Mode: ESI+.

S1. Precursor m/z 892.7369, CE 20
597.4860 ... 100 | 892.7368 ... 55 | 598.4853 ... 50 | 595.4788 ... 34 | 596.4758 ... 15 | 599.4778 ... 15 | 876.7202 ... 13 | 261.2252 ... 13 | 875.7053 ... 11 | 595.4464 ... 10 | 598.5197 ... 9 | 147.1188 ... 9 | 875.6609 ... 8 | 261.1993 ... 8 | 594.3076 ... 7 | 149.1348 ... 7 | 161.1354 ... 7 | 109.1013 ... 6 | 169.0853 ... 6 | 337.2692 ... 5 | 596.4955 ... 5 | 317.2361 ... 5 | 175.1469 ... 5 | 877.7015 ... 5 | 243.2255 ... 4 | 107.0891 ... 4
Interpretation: Composition C57H98NO6+; not identified further. Class: Glycerolipids. Elutes at 7.5 min.
Assigned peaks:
  109.1013 = C8H13+
  169.0853 = C9H13O3+
  175.1469 = C13H19+
  597.4860 = C39H65O4+
  598.4853 = C38H64NO4+
  598.5197 = C39H68NO3+
  875.7053 = C57H95O6+
  892.7368 = precursor

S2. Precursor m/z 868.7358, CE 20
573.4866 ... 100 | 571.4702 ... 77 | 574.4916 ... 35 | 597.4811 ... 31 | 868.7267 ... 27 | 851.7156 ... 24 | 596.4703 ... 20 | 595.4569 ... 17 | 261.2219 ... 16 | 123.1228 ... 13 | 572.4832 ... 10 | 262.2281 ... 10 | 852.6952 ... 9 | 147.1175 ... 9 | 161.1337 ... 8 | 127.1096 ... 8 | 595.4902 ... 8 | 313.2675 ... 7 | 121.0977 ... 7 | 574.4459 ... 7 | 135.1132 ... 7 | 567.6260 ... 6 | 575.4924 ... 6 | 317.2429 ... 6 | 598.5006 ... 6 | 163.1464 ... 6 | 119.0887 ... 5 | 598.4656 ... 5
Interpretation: Likely formula C55H94O6 ([M+NH4]+, ion C55H98NO6+). Class: Glycerolipids. Elutes at 7.6 min.
Assigned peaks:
  147.1175 = C11H15+
  161.1337 = C12H17+
  261.2219 = C18H29O+
  571.4702 = C37H63O4+
  573.4866 = C37H65O4+
  574.4459 = C35H60NO5+
  595.4902 = C36H67O6+
  596.4703 = C38H62NO4+
  598.5006 = C35H68NO6+
  851.7156 = C55H95O6+

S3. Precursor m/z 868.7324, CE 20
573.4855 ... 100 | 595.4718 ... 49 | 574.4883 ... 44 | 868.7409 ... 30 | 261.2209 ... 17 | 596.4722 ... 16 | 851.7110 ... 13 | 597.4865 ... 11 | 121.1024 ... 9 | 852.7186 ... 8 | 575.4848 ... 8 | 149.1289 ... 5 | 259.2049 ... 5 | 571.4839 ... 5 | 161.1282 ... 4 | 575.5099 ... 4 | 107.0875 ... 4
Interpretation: [M+NH4]+ of TG 52:6, C55H94O6 (rule-based lipid annotation). Elutes at 7.6 min.
Assigned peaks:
  259.2049 = C18H27O+
  261.2209 = C18H29O+
  573.4855 = C37H65O4+
  595.4718 = C39H63O4+
  597.4865 = C39H65O4+
  851.7110 = C55H95O6+
  868.7409 = precursor

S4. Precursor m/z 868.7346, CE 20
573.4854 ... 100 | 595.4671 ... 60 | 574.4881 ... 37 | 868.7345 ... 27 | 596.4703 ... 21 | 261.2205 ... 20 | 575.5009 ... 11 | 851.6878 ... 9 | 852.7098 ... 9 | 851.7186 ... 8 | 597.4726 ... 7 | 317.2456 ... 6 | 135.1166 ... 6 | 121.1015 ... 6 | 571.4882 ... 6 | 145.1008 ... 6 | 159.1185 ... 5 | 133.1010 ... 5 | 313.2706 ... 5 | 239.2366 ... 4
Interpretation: Composition C55H98NO6+; not identified further. Class: Glycerolipids. Elutes at 7.6 min.
Assigned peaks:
  133.1010 = C10H13+
  135.1166 = C10H15+
  145.1008 = C11H13+
  239.2366 = C16H31O+
  261.2205 = C18H29O+
  317.2456 = C21H33O2+
  573.4854 = C37H65O4+
  575.5009 = C37H67O4+
  851.7186 = C55H95O6+
  852.7098 = C54H94NO6+
  868.7345 = precursor

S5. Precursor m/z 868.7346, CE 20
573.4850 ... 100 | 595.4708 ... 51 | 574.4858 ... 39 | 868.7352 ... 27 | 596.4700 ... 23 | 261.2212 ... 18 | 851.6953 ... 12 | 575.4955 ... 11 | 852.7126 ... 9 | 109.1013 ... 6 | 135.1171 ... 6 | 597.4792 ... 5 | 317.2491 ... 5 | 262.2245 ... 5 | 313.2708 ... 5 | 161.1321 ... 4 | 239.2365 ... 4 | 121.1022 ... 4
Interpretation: Composition C55H98NO6+; not identified further. Class: Glycerolipids. Elutes at 7.6 min.
Assigned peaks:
  109.1013 = C8H13+
  135.1171 = C10H15+
  161.1321 = C12H17+
  239.2365 = C16H31O+
  261.2212 = C18H29O+
  317.2491 = C21H33O2+
  573.4850 = C37H65O4+
  595.4708 = C39H63O4+
  596.4700 = C38H62NO4+
  852.7126 = C54H94NO6+
  868.7352 = precursor

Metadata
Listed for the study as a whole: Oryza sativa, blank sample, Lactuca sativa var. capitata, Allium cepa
Instrument: Waters Xevo G2 Q-Tof
Run details: organism: Cucurbita maxima; tissue: fruit storage parenchyma(fruit flesh)
Title: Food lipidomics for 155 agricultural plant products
